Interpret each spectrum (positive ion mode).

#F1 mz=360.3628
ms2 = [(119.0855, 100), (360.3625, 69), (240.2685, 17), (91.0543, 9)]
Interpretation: Ion formula C25H46N+; adduct and structure open. Likely class: Benzene and substituted derivatives. Observed at 11.5 min.
Assigned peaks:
  91.0543: C7H7+
  119.0855: C9H11+
  240.2685: C16H34N+ (C9H12 lost)
  360.3625: C25H46N+ (precursor)

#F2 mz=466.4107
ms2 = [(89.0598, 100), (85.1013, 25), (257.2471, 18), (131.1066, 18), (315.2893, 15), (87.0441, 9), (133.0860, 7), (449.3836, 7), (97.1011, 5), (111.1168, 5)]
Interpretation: Likely formula C25H52O6 ([M+NH4]+, ion C25H56NO6+). Observed at 11.5 min.
Assigned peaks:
  85.1013: C6H13+
  87.0441: C4H7O2+
  97.1011: C7H13+
  111.1168: C8H15+
  131.1066: C7H15O2+
  449.3836: C25H53O6+ (NH3 lost)
Candidates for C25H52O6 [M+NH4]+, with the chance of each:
  CCCCCCCCCCCCOCCOCCOCC(C)OCC(C)OCC(C)O (in silico), p=11%
  CCCCCCCCCCCCOCC(C)OCC(C)OCC(C)OCCOCCO, p=6%
  none of these, p=83%

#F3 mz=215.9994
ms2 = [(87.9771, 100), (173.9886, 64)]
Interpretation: No annotation. Observed at 12.9 min.

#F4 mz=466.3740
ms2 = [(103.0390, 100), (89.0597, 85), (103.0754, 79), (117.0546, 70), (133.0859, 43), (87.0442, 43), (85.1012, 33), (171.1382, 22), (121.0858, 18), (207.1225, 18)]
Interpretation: Best ion formula, uncertain: C24H52NO7+. Observed at 11.2 min.
Assigned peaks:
  85.1012: C6H13+
  87.0442: C4H7O2+
  103.0390: C4H7O3+
  103.0754: C5H11O2+
  117.0546: C5H9O3+
  121.0858: C5H13O3+
  171.1382: C10H19O2+
  207.1225: C9H19O5+
Candidates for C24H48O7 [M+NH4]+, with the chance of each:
  CCCCCCCCCCCCCCOCCOCCOCCOCCOCC(=O)O, p=31%
  none of these, p=69%

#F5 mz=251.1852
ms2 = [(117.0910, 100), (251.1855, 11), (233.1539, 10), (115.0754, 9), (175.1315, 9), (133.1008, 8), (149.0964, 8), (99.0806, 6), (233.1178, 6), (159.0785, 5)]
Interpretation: Likely formula C12H26O5 ([M+H]+, ion C12H27O5+). Likely class: Organooxygen compounds. Observed at 13.5 min.
Assigned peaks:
  99.0806: C6H11O+ (C6H16O4 lost)
  115.0754: C6H11O2+ (C6H16O3 lost)
  117.0910: C6H13O2+ (C6H14O3 lost)
  133.1008: C10H13+ (C2H14O5 lost)
  149.0964: C10H13O+ (C2H14O4 lost)
  251.1855: C12H27O5+ (precursor)
Candidates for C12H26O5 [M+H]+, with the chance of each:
  CC(O)COCC(C)OC(C)COCC(C)O, p=29%
  Tetrapropylene glycol, CC(O)COC(C)COC(C)COC(C)CO, p=18%
  CC(O)COC(C)COCC(C)OCC(C)O, p=17%
  1-[2-[2-(2-hydroxypropoxy)propoxy]propoxy]propan-2-ol, CC(O)COCC(C)OCC(C)OCC(C)O, p=9%
  3-[3-[3-(3-hydroxypropoxy)propoxy]propoxy]propan-1-ol, OCCCOCCCOCCCOCCCO, p=9%
  none of these, p=18%

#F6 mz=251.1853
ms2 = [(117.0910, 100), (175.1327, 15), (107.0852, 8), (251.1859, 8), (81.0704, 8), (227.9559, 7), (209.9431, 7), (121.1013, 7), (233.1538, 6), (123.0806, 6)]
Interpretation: Likely formula C12H26O5 ([M+H]+, ion C12H27O5+). Likely class: Organooxygen compounds. Observed at 13.4 min.
Assigned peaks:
  81.0704: C6H9+ (C6H18O5 lost)
  107.0852: C8H11+ (C4H16O5 lost)
  117.0910: C6H13O2+ (C6H14O3 lost)
  121.1013: C9H13+ (C3H14O5 lost)
  123.0806: C8H11O+ (C4H16O4 lost)
  175.1327: C9H19O3+ (C3H8O2 lost)
  251.1859: C12H27O5+ (precursor)
Candidates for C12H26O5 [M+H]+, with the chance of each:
  CC(O)COCC(C)OC(C)COCC(C)O, p=29%
  Tetrapropylene glycol, CC(O)COC(C)COC(C)COC(C)CO, p=18%
  CC(O)COC(C)COCC(C)OCC(C)O, p=17%
  1-[2-[2-(2-hydroxypropoxy)propoxy]propoxy]propan-2-ol, CC(O)COCC(C)OCC(C)OCC(C)O, p=9%
  3-[3-[3-(3-hydroxypropoxy)propoxy]propoxy]propan-1-ol, OCCCOCCCOCCCOCCCO, p=9%
  none of these, p=18%

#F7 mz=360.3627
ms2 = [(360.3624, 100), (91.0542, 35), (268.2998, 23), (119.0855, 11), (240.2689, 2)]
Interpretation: [M]+ of C25H46N: Cetalkonium, CCCCCCCCCCCCCCCC[N+](C)(C)Cc1ccccc1, or an isomer much like it. Likely class: Benzene and substituted derivatives. Observed at 13.0 min.
Assigned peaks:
  91.0542: C7H7+
  119.0855: C9H11+
  240.2689: C16H34N+ (C9H12 lost)
  268.2998: C18H38N+ (C7H8 lost)
  360.3624: C25H46N+ (precursor)
Candidates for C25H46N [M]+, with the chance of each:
  Cetalkonium, CCCCCCCCCCCCCCCC[N+](C)(C)Cc1ccccc1, p=97%
  none of these, p=3%

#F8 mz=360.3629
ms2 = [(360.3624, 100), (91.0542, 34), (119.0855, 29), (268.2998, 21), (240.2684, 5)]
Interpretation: Ion formula C25H46N+; adduct and structure open. Likely class: Benzene and substituted derivatives. Observed at 12.7 min.
Assigned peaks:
  91.0542: C7H7+
  119.0855: C9H11+
  240.2684: C16H34N+ (C9H12 lost)
  268.2998: C18H38N+ (C7H8 lost)
  360.3624: C25H46N+ (precursor)

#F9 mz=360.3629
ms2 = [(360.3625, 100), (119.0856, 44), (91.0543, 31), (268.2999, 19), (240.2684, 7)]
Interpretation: Ion formula C25H46N+; adduct and structure open. Likely class: Benzene and substituted derivatives. Observed at 12.6 min.
Assigned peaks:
  91.0543: C7H7+
  119.0856: C9H11+
  240.2684: C16H34N+ (C9H12 lost)
  268.2999: C18H38N+ (C7H8 lost)
  360.3625: C25H46N+ (precursor)

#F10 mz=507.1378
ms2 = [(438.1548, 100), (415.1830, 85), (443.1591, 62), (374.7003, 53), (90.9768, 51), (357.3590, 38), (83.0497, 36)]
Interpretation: Unassigned. Observed at 13.1 min.

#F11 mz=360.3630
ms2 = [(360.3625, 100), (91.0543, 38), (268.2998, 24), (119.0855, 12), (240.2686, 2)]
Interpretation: [M]+ of C25H46N: Cetalkonium, CCCCCCCCCCCCCCCC[N+](C)(C)Cc1ccccc1, or an isomer much like it. Likely class: Benzene and substituted derivatives. Observed at 13.1 min.
Assigned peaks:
  91.0543: C7H7+
  119.0855: C9H11+
  240.2686: C16H34N+ (C9H12 lost)
  268.2998: C18H38N+ (C7H8 lost)
  360.3625: C25H46N+ (precursor)
Candidates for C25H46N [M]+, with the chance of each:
  Cetalkonium, CCCCCCCCCCCCCCCC[N+](C)(C)Cc1ccccc1, p=97%
  none of these, p=3%

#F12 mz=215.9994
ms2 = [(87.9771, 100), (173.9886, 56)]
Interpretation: Unassigned. Observed at 12.8 min.

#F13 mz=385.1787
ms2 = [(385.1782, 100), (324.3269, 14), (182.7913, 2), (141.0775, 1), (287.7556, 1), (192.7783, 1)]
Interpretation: Unassigned. Observed at 12.6 min.

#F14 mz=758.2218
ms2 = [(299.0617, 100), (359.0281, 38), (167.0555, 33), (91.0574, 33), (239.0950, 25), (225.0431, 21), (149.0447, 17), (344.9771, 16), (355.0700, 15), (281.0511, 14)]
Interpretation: Unassigned. Observed at 12.9 min.

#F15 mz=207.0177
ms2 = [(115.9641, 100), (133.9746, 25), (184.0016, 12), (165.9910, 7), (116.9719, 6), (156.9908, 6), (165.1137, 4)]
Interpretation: Not annotated. Observed at 13.1 min.

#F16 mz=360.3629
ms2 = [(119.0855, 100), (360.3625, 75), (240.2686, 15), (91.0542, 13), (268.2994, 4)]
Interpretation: Ion formula C25H46N+; adduct and structure open. Observed at 12.4 min.
Assigned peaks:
  91.0542: C7H7+
  119.0855: C9H11+
  240.2686: C16H34N+ (C9H12 lost)
  268.2994: C18H38N+ (C7H8 lost)
  360.3625: C25H46N+ (precursor)

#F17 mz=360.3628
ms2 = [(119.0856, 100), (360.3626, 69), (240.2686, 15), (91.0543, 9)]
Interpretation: Ion formula C25H46N+; adduct and structure open. Likely class: Benzene and substituted derivatives. Observed at 11.1 min.
Assigned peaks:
  91.0543: C7H7+
  119.0856: C9H11+
  240.2686: C16H34N+ (C9H12 lost)
  360.3626: C25H46N+ (precursor)

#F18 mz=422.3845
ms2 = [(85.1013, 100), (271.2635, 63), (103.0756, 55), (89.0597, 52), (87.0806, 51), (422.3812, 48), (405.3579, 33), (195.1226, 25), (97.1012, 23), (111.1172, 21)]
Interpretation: Likely formula C23H48O5 ([M+NH4]+, ion C23H52NO5+). Observed at 11.5 min.
Assigned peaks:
  85.1013: C6H13+
  87.0806: C5H11O+
  97.1012: C7H13+
  103.0756: C5H11O2+
  111.1172: C8H15+
  195.1226: C8H19O5+
  405.3579: C23H49O5+ (NH3 lost)
  422.3812: C23H52NO5+ (precursor)
Candidates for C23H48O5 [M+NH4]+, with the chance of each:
  CCCCCCCCCCCCOCCOCC(C)OCC(C)OCC(C)O (in silico), p=17%
  none of these, p=83%

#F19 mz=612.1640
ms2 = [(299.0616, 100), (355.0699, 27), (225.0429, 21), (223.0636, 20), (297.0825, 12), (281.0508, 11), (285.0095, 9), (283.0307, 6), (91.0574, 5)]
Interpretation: Unassigned. Observed at 12.4 min.

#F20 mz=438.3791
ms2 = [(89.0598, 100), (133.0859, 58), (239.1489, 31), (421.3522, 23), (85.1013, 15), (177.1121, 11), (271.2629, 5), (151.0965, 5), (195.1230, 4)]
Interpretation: Likely formula C23H48O6 ([M+NH4]+, ion C23H52NO6+). Observed at 11.2 min.
Assigned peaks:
  85.1013: C6H13+
  151.0965: C6H15O4+
  195.1230: C8H19O5+
  239.1489: C10H23O6+ (C13H29N lost)
  421.3522: C23H49O6+ (NH3 lost)
Candidates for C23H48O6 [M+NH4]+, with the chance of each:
  2-[2-[2-[2-(2-tridecoxyethoxy)ethoxy]ethoxy]ethoxy]ethanol, CCCCCCCCCCCCCOCCOCCOCCOCCOCCO, p=30%
  none of these, p=70%

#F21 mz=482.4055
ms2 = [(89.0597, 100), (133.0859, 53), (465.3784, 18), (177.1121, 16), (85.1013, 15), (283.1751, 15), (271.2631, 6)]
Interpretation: Likely formula C25H52O7 ([M+NH4]+, ion C25H56NO7+). Likely class: Organooxygen compounds. Observed at 11.1 min.
Assigned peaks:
  85.1013: C6H13+
  283.1751: C12H27O7+ (C13H29N lost)
  465.3784: C25H53O7+ (NH3 lost)
Candidates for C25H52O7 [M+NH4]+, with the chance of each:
  CCCCCCCCCCCCCOCCOCCOCCOCCOCCOCCO, p=30%
  CC(C)CCCCCCCCCCOCCOCCOCCOCCOCCOCCO, p=9%
  none of these, p=61%

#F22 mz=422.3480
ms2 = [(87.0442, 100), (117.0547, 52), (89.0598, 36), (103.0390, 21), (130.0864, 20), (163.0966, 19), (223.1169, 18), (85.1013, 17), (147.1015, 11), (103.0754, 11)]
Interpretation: Ion formula C22H48NO6+; adduct and structure open. Observed at 11.2 min.
Assigned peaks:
  85.1013: C6H13+
  87.0442: C4H7O2+
  103.0390: C4H7O3+
  103.0754: C5H11O2+
  117.0547: C5H9O3+
  147.1015: C7H15O3+
  163.0966: C7H15O4+
  223.1169: C9H19O6+ (C13H29N lost)

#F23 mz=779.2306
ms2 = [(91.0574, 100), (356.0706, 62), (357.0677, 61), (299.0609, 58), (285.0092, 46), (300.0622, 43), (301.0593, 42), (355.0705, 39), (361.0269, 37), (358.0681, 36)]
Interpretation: No confident match or formula. Observed at 12.7 min.

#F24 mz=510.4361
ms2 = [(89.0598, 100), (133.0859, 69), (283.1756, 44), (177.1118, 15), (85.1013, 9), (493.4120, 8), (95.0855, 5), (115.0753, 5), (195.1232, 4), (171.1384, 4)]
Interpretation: Likely formula C27H56O7 ([M+NH4]+, ion C27H60NO7+). Likely class: Organooxygen compounds. Observed at 11.5 min.
Assigned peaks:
  85.1013: C6H13+
  95.0855: C7H11+
  115.0753: C6H11O2+
  171.1384: C10H19O2+
  195.1232: C8H19O5+
  283.1756: C12H27O7+
Candidates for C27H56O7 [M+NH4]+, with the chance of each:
  CCCCCCCCCCCCCCCOCCOCCOCCOCCOCCOCCO, p=50%
  none of these, p=50%

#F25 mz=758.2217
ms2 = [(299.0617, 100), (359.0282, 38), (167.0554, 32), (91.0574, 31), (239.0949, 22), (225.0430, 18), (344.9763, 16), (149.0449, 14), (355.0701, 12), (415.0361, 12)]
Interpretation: Not annotated. Observed at 13.0 min.

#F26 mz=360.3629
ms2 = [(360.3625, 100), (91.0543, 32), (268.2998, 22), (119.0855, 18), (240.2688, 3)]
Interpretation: [M]+ of C25H46N: Cetalkonium, CCCCCCCCCCCCCCCC[N+](C)(C)Cc1ccccc1, or an isomer much like it. Likely class: Benzene and substituted derivatives. Observed at 12.8 min.
Assigned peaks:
  91.0543: C7H7+
  119.0855: C9H11+
  240.2688: C16H34N+ (C9H12 lost)
  268.2998: C18H38N+ (C7H8 lost)
  360.3625: C25H46N+ (precursor)
Candidates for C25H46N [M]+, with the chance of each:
  Cetalkonium, CCCCCCCCCCCCCCCC[N+](C)(C)Cc1ccccc1, p=96%
  none of these, p=4%

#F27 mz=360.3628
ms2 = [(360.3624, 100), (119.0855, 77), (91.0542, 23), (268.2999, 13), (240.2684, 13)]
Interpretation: Ion formula C25H46N+; adduct and structure open. Likely class: Benzene and substituted derivatives. Observed at 12.6 min.
Assigned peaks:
  91.0542: C7H7+
  119.0855: C9H11+
  240.2684: C16H34N+ (C9H12 lost)
  268.2999: C18H38N+ (C7H8 lost)
  360.3624: C25H46N+ (precursor)

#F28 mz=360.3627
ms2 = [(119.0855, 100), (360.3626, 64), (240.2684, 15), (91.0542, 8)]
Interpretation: Ion formula C25H46N+; adduct and structure open. Observed at 11.4 min.
Assigned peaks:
  91.0542: C7H7+
  119.0855: C9H11+
  240.2684: C16H34N+ (C9H12 lost)
  360.3626: C25H46N+ (precursor)

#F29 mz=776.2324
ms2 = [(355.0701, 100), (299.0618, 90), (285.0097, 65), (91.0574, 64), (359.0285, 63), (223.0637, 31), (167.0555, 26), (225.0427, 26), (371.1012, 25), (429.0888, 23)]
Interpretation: Unassigned. Observed at 12.7 min.

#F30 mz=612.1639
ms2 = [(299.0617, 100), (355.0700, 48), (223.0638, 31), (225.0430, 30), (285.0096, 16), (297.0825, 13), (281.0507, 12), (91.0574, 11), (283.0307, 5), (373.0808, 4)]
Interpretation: Not annotated. Observed at 12.4 min.

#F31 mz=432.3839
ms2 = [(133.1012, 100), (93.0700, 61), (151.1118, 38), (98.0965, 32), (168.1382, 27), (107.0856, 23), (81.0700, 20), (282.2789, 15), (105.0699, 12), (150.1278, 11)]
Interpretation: Likely formula C28H49NO2 ([M+H]+, ion C28H50NO2+). Observed at 11.7 min.
Assigned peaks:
  81.0700: C6H9+
  93.0700: C7H9+
  98.0965: C6H12N+
  105.0699: C8H9+
  107.0856: C8H11+
  133.1012: C10H13+
  150.1278: C10H16N+
  151.1118: C10H15O+
  168.1382: C10H18NO+
  282.2789: C18H36NO+ (C10H14O lost)

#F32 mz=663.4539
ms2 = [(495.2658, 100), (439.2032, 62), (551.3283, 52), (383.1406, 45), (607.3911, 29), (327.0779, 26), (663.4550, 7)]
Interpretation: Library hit: Tris(2,4-di-tert-butylphenyl)phosphate; C42H63O4P; [M+H]+; CC(C)(C)c1ccc(OP(=O)(Oc2ccc(C(C)(C)C)cc2C(C)(C)C)Oc2ccc(C(C)(C)C)cc2C(C)(C)C)c(C(C)(C)C)c1. A positional isomer or stereoisomer could give the same spectrum. Compound class: Organic acids and derivatives / Organic phosphoric acids and derivatives. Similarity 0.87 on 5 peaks. Observed at 11.1 min.
Assigned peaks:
  383.1406: C22H24O4P+
  439.2032: C26H32O4P+
  495.2658: C30H40O4P+ (C12H24 lost)
  551.3283: C34H48O4P+ (C8H16 lost)
  607.3911: C38H56O4P+ (C4H8 lost)
  663.4550: C42H64O4P+ (precursor)

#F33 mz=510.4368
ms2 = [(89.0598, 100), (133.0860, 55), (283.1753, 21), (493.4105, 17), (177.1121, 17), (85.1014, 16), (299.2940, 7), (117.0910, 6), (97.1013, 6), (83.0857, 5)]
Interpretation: Likely formula C27H56O7 ([M+NH4]+, ion C27H60NO7+). Observed at 11.6 min.
Assigned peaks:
  83.0857: C6H11+
  85.1014: C6H13+
  97.1013: C7H13+
  117.0910: C6H13O2+
  283.1753: C12H27O7+
  493.4105: C27H57O7+ (NH3 lost)
Candidates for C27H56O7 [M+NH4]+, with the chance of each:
  CCCCCCCCCCCCCCCOCCOCCOCCOCCOCCOCCO, p=50%
  none of these, p=50%

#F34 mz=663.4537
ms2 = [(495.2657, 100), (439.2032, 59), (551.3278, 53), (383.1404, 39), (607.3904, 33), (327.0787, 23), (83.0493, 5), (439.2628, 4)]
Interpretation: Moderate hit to Tris(2,4-di-tert-butylphenyl)phosphate, CC(C)(C)c1ccc(OP(=O)(Oc2ccc(C(C)(C)C)cc2C(C)(C)C)Oc2ccc(C(C)(C)C)cc2C(C)(C)C)c(C(C)(C)C)c1; C42H63O4P as [M+H]+. The formula is firmer than the structure. (Organic acids and derivatives > Organic phosphoric acids and derivatives). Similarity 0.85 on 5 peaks. Observed at 11.2 min.
Assigned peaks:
  383.1404: C22H24O4P+
  439.2032: C26H32O4P+
  495.2657: C30H40O4P+ (C12H24 lost)
  551.3278: C34H48O4P+ (C8H16 lost)
  607.3904: C38H56O4P+ (C4H8 lost)

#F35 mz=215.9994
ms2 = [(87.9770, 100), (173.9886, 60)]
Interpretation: No confident match or formula. Observed at 13.1 min.

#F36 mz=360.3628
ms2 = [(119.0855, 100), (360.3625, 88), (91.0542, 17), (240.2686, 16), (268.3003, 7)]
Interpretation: Ion formula C25H46N+; adduct and structure open. Likely class: Benzene and substituted derivatives. Observed at 12.5 min.
Assigned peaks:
  91.0542: C7H7+
  119.0855: C9H11+
  240.2686: C16H34N+ (C9H12 lost)
  268.3003: C18H38N+ (C7H8 lost)
  360.3625: C25H46N+ (precursor)

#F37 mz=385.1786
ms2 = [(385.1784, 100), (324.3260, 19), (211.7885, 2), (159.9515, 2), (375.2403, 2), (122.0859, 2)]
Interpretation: No annotation. Observed at 13.0 min.

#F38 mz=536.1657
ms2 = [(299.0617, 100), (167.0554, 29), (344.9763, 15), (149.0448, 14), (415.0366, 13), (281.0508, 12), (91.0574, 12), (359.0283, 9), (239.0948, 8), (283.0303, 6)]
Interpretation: Not annotated. Observed at 12.1 min.

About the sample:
Source given for the study: environmental samples
Acquired on: Q Exactive
Study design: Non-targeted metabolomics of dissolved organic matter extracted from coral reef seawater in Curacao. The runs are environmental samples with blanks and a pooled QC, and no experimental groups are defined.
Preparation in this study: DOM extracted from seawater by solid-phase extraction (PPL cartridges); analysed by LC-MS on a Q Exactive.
Method: Q Exactive LC-MS
Material: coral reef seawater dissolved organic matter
Setting: coral reef
Extract: solid-phase extraction (PPL)
Study: DOM - Curacao Coral Reef
Repository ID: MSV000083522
